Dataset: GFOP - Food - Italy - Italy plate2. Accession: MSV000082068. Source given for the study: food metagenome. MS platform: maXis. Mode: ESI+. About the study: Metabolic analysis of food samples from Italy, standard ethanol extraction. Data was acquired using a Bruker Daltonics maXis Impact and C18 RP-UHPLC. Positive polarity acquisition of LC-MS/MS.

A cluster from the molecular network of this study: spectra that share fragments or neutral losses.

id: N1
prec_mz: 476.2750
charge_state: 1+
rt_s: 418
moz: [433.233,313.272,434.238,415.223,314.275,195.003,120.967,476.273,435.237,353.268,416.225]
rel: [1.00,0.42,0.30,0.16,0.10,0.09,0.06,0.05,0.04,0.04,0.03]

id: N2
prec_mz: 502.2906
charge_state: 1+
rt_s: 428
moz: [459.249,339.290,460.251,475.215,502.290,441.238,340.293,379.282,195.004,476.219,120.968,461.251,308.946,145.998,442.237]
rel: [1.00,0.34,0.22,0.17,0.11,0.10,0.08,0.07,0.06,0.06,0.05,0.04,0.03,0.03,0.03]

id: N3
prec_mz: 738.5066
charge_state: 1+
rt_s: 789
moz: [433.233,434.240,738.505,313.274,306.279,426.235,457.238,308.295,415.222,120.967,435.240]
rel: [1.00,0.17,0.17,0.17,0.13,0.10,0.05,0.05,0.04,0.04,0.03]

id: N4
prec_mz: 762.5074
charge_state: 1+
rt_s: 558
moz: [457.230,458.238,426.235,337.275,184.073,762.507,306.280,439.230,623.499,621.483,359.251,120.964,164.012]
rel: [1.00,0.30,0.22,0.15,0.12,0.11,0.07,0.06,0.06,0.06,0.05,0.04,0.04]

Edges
N2 vs N1: delta m/z 26.016, +C2H2
N3 vs N1: delta m/z 262.232, +C18H30O
N4 vs N3: delta m/z 24.001, +C2

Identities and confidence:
N2: Lipid LPE 18:1 (C23H46NO7P, [M+Na]+), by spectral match.
N1: LPE 16:0, C21H44NO7P, [M+Na]+ (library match). The spectrum gives chain length, not branching or attachment site. Belongs to lysophosphatidylethanolamine.
N3: LNAPE 16:0/N-18:2, CCCCCC=CCC=CCCCCCCCC(=O)NCCOP(=O)(O)OCC(O)COC(=O)CCCCCCCCCCCCCCC or a close isomer (C39H74NO8P, [M+Na]+). Class: Glycerophospholipids.
N4: Composition C41H74NNaO8P+; not identified further. Class: Glycerophospholipids.
